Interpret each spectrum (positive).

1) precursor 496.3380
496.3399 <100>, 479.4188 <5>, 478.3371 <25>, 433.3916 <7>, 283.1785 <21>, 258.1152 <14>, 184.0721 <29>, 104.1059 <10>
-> Level 3: LPC 16:0 | C24H50NO7P | [M+H]+. Elutes at 198 s.

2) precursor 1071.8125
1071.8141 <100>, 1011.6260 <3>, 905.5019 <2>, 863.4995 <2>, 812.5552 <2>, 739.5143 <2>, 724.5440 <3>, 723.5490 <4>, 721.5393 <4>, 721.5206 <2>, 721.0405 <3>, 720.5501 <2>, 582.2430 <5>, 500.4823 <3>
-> Unassigned. Elutes at 329 s.

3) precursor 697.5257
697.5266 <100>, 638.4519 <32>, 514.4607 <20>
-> Lipid SM 32:1;O2 (C37H75N2O6P, [M+Na]+); chains and positions are not fixed. Estimated probability 0.96. Elutes at 315 s.

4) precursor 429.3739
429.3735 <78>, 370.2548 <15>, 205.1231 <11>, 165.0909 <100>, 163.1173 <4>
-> Ion formula C29H49O2+; adduct and structure open. Class: Prenol lipids. Estimated probability 0.98. Elutes at 322 s.
Ranked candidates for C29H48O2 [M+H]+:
Cc1c(C)c2c(c(C)c1O)CCC(C)(C=CCC(C)CCCC(C)CCCC(C)C)O2 (0.26)
none of these (0.74)

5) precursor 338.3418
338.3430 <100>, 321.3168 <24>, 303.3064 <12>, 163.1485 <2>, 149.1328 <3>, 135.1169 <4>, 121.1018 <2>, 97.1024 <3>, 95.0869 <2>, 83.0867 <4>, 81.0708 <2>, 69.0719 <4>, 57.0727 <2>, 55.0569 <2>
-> Ion formula C22H44NO+; adduct and structure open. Class: Fatty Acyls. Estimated probability 1.00. Elutes at 278 s.

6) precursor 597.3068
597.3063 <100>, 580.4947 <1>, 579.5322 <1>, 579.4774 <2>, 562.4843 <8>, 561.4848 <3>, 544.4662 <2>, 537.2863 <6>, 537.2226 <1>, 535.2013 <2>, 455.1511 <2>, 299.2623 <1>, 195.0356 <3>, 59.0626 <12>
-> Unknown. Elutes at 185 s.

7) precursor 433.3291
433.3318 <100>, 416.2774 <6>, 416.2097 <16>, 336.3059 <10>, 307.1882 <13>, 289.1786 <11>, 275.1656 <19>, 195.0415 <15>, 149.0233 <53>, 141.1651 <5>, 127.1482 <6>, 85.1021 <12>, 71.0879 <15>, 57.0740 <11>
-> Likely formula C27H44O4 ([M+H]+, ion C27H45O4+). Estimated probability 0.95. Elutes at 311 s.
Ranked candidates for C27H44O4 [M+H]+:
2-O-decyl 1-O-nonyl benzene-1,2-dicarboxylate, CCCCCCCCCCOC(=O)c1ccccc1C(=O)OCCCCCCCCC (0.07)
C=CC(C)(C)OC(=O)C(C)C1CCC2C3C(O)CC4CC(O)CCC4(C)C3CCC12C (0.05)
none of these (0.88)

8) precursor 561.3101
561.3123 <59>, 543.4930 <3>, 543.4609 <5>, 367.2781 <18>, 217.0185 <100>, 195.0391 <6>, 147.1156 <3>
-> Not annotated. Elutes at 198 s.

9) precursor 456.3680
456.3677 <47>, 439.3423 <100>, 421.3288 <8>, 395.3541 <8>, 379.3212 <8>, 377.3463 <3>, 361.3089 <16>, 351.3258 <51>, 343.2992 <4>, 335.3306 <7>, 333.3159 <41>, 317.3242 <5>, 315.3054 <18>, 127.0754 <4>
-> Fragments: 439.3423 C26H47O5+, 351.3258 C23H43O2+, 333.3159 C23H41O+, 315.3054 C23H39+. Likely formula C26H46O5 ([M+NH4]+, ion C26H50NO5+). Class: Fatty Acyls. Estimated probability 0.99. Elutes at 245 s.
Ranked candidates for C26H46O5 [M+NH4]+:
CCCCCCCCCCCCCCCCCC=C1CC(CO)(COC(C)=O)OC1=O (0.46)
none of these (0.54)

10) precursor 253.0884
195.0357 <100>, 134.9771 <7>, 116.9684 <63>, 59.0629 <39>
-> Not annotated. Elutes at 311 s.

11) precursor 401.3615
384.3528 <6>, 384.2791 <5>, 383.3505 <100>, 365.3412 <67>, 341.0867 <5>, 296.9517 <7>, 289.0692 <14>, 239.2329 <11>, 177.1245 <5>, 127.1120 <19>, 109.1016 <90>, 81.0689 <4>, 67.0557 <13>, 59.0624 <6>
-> Likely formula C24H48O4 ([M+H]+, ion C24H49O4+). Class: Fatty Acyls. Estimated probability 0.98. Elutes at 225 s.

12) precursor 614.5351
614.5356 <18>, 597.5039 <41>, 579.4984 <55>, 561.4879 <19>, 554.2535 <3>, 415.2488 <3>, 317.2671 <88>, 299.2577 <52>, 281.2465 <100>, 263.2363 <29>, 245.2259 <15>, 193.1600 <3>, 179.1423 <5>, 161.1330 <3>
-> Ion formula C36H72NO6+; adduct and structure open. Estimated probability 0.95. Elutes at 182 s.

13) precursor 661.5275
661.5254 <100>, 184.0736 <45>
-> Likely formula C36H73N2O6P ([M+H]+, ion C36H74N2O6P+). Class: Sphingolipids. Estimated probability 0.99. Elutes at 295 s.

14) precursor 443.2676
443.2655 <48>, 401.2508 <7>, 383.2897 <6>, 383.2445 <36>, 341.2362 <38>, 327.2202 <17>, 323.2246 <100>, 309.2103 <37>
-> No annotation. Elutes at 197 s.

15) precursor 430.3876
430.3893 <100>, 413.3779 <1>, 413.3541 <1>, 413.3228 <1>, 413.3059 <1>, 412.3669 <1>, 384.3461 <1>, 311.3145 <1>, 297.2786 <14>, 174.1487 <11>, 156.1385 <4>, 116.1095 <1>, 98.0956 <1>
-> Likely formula C25H51NO4 ([M+H]+, ion C25H52NO4+). Class: Fatty Acyls. Estimated probability 0.96. Elutes at 265 s.
Ranked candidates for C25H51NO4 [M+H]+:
CCCCCCCCCCCCCCCC(=O)OC(C)CN(CC(C)O)CC(C)O (in silico) (0.17)
none of these (0.83)

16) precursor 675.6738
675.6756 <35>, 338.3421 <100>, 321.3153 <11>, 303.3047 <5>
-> Fragments: 338.3421 C22H44NO+, 321.3153 C22H41O+, 303.3047 C22H39+. Ion formula C44H87N2O2+; adduct and structure open. Class: Fatty Acyls. Estimated probability 0.98. Elutes at 275 s.

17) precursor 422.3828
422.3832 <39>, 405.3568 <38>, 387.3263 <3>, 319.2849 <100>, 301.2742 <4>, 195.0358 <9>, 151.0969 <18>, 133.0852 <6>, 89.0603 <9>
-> Likely formula C23H48O5 ([M+NH4]+, ion C23H52NO5+). Class: Organooxygen compounds. Estimated probability 0.97. Elutes at 177 s.

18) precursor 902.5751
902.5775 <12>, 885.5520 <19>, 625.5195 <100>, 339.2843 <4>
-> Lipid: PI 38:5 (C47H81O13P, [M+NH4]+). Elutes at 324 s.

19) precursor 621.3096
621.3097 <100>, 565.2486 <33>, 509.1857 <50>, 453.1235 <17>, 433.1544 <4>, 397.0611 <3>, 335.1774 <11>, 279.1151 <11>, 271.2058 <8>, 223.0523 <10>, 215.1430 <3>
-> Fragments: 565.2486 C29H43O7P2+, 509.1857 C25H35O7P2+. Likely formula C33H50O7P2 ([M+H]+, ion C33H51O7P2+). Class: Benzene and substituted derivatives. Estimated probability 0.95. Elutes at 286 s.
Ranked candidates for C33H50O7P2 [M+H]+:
CC(C)(C)c1ccc(OP2OCC3(CO2)COP(=O)(Oc2ccc(C(C)(C)C)cc2C(C)(C)C)OC3)c(C(C)(C)C)c1 (0.30)
CC(C)(C)c1ccc(OP2(=O)OCC3(CO2)COP(=O)(c2ccc(C(C)(C)C)cc2C(C)(C)C)OC3)c(C(C)(C)C)c1 (in silico) (0.04)
none of these (0.66)

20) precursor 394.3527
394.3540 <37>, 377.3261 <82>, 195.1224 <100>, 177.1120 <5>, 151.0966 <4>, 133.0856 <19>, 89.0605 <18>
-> Likely formula C21H44O5 ([M+NH4]+, ion C21H48NO5+). Class: Organooxygen compounds. Estimated probability 0.95. Elutes at 142 s.
Ranked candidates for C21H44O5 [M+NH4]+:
2-[2-[2-(2-tridecoxyethoxy)ethoxy]ethoxy]ethanol, CCCCCCCCCCCCCOCCOCCOCCOCCO (0.26)
2-[2-[2-[2-(11-methyldodecoxy)ethoxy]ethoxy]ethoxy]ethanol, CC(C)CCCCCCCCCCOCCOCCOCCOCCO (0.03)
none of these (0.71)

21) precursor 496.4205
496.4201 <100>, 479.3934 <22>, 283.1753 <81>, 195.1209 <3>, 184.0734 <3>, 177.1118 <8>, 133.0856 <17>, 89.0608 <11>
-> Fragments: 479.3934 C26H55O7+, 283.1753 C12H27O7+. Likely formula C26H54O7 ([M+NH4]+, ion C26H58NO7+). Class: Organooxygen compounds. Estimated probability 0.99. Elutes at 150 s.
Ranked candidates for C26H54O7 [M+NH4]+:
3,6,9,12,15,18-Hexaoxadotriacontan-1-ol, CCCCCCCCCCCCCCOCCOCCOCCOCCOCCOCCO (0.30)
CCCCCCCCCCCCC(C)OCCOCCOCCOCCOCCOCCO (in silico) (0.07)
none of these (0.63)

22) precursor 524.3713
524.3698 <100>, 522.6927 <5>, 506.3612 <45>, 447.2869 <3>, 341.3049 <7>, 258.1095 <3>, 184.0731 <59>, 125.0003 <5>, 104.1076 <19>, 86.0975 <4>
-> Peaks explained: 506.3612 C26H53NO6P+, 184.0731 C5H15NO4P+. [M+H]+ of LPC 18:0, C26H54NO7P (rule-based lipid annotation). Elutes at 151 s.

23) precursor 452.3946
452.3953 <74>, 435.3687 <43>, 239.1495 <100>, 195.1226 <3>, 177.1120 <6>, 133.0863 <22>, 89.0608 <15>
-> Likely formula C24H50O6 ([M+NH4]+, ion C24H54NO6+). Class: Organooxygen compounds. Estimated probability 0.98. Elutes at 158 s.
Ranked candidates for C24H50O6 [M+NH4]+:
CCCCCCCCCCCCCCOCCOCCOCCOCCOCCO (0.43)
CCCCCCCCCCCCC(C)OCCOCCOCCOCCOCCO (in silico) (0.05)
none of these (0.52)

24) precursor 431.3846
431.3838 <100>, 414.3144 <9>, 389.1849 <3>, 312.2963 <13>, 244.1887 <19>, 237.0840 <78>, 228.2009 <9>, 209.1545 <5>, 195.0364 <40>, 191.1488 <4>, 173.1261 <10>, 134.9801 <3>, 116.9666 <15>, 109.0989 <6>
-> No confident match or formula. Elutes at 192 s.

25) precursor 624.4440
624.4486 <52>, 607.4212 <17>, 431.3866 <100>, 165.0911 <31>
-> Main product ions: 607.4212 C35H59O8+, 431.3866 C29H51O2+, 165.0911 C10H13O2+. Likely formula C35H58O8 ([M+NH4]+, ion C35H62NO8+). Class: Prenol lipids. Estimated probability 1.00. Elutes at 193 s.
Ranked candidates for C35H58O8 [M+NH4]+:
Cc1c(C)c2c(c(C)c1OC1OC(C(=O)O)C(O)C(O)C1O)CCC(C)(CCCC(C)CCCC(C)CCCC(C)C)O2 (in silico) (0.23)
none of these (0.77)

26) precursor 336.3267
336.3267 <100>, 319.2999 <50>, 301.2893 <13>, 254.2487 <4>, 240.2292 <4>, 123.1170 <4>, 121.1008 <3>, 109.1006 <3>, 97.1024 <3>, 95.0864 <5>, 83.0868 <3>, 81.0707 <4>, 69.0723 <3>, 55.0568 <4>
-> Ion formula C22H42NO+; adduct and structure open. Estimated probability 0.99. Elutes at 237 s.

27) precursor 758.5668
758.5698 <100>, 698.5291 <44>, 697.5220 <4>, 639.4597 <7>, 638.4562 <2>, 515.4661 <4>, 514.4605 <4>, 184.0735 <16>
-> Lipid PC 34:2 (C42H80NO8P, [M+H]+); chains and positions are not fixed. Estimated probability 0.96. Elutes at 316 s.

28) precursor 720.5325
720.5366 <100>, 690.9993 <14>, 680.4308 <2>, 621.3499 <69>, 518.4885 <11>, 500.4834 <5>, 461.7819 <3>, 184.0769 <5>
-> Unassigned. Elutes at 327 s.

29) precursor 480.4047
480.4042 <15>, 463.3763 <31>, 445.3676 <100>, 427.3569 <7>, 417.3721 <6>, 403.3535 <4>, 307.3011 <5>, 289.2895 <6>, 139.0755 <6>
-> Tentative composition C29H54NO4+. Estimated probability 0.82. Elutes at 307 s.

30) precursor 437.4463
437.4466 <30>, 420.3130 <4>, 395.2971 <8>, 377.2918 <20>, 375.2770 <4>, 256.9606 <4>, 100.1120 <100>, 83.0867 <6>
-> Likely formula C28H56N2O ([M+H]+, ion C28H57N2O+). Estimated probability 0.94. Elutes at 277 s.

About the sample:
Organism: Homo sapiens
Clinical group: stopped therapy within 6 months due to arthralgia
Material: serum
Time: baseline
Treatment: before aromatase inhibitor therapy
Method: positive mode
Study: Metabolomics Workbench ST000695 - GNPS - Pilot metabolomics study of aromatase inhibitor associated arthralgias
